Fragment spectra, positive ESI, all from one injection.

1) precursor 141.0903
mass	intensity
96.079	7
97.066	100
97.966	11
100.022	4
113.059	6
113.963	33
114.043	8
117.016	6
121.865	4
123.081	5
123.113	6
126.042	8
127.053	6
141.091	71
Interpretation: Ion formula C8H13O2+; adduct and structure open. Confidence 0.95. Eluted at 0.7 min.
Peak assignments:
  97.066: C6H9O+
  113.059: C6H9O2+
  123.081: C8H11O+
  141.091: C8H13O2+ (precursor)

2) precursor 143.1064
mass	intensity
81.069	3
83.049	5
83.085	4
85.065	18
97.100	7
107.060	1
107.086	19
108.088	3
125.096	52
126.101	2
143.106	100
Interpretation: Ion formula C8H15O2+; adduct and structure open. Confidence 1.00. Eluted at 0.9 min.
Peak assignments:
  83.049: C5H7O+
  83.085: C6H11+
  85.065: C5H9O+
  97.100: C7H13+
  107.086: C8H11+
  125.096: C8H13O+
  143.106: C8H15O2+ (precursor)

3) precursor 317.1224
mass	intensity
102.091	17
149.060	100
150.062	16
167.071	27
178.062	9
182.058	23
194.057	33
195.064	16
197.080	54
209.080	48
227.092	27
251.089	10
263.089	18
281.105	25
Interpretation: Ion formula C14H21O8+; adduct and structure open. May be an in-source fragment. Confidence 0.98. Eluted at 2.1 min.
Peak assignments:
  149.060: C9H9O2+
  167.071: C9H11O3+
  182.058: C9H10O4+•
  194.057: C10H10O4+•
  195.064: C10H11O4+
  197.080: C10H13O4+
  209.080: C11H13O4+
  227.092: C11H15O5+

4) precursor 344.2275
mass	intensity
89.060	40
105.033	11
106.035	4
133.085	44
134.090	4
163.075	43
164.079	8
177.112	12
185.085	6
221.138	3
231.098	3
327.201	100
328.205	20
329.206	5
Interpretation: [M+NH4]+ of C14H30O8: heptaethylene glycol, OCCOCCOCCOCCOCCOCCOCCO. Likely class: Organooxygen compounds. Confidence 0.91. Eluted at 2.1 min.
Peak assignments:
  89.060: C4H9O2+ (piece *CCOCCO)
  105.033: C7H5O+
  133.085: C6H13O3+ (piece *CCOCCOCCO)
  163.075: C10H11O2+
  177.112: C8H17O4+ (piece *CCOCCOCCOCCO)
  327.201: C14H31O8+
Possible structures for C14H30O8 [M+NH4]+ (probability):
  heptaethylene glycol, OCCOCCOCCOCCOCCOCCOCCO 0.91
  not listed 0.09

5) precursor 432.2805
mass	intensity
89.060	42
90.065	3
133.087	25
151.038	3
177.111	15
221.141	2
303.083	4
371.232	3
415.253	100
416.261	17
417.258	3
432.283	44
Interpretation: Ion formula C18H42NO10+; adduct and structure open. Another ion of the same compound would help confirm this. Confidence 0.92. Eluted at 2.4 min.
Peak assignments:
  89.060: C4H9O2+
  415.253: C18H39O10+
  432.283: C18H42NO10+ (precursor)

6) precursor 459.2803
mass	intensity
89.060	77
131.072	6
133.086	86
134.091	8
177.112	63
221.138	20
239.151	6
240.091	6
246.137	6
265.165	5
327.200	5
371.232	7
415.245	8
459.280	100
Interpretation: [M+H]+ of C20H42O11. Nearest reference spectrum decaethylene glycol, OCCOCCOCCOCCOCCOCCOCCOCCOCCOCCO; the fit is partial, so an isomer is as likely. Belongs to Organooxygen compounds. Eluted at 2.5 min.
Peak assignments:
  89.060: C4H9O2+
  133.086: C6H13O3+
  177.112: C8H17O4+
  221.138: C10H21O5+
  265.165: C12H25O6+
  327.200: C14H31O8+
  459.280: C20H43O11+ (precursor)

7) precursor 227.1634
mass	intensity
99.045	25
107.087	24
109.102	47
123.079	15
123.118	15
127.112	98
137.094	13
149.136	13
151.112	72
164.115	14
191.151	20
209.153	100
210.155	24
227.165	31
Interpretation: Ion formula C13H23O3+; adduct and structure open. Confidence 0.97. Eluted at 2.8 min.
Peak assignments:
  99.045: C5H7O2+
  109.102: C8H13+
  123.079: C8H11O+
  127.112: C8H15O+
  151.112: C10H15O+
  209.153: C13H21O2+
  227.165: C13H23O3+ (precursor)

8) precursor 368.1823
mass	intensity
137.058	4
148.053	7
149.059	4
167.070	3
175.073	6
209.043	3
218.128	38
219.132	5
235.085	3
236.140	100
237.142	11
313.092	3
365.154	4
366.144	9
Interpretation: C17H26N3O6+; most likely C17H25N3O6 as [M+H]+. No structure assigned. Likely class: Pyrimidine nucleosides. Confidence 0.92. Eluted at 2.9 min.
Peak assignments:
  149.059: C9H9O2+
  218.128: C12H16N3O+
Possible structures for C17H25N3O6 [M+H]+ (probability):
  CCCCCC(O)c1cnc2ccn(C3OC(CO)C(O)C3O)c(=O)n12 (in silico) 0.15
  not listed 0.85

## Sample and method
Species: Homo sapiens
Acquired on: maXis
This injection: material: feces
Data set: Danone fermentation study
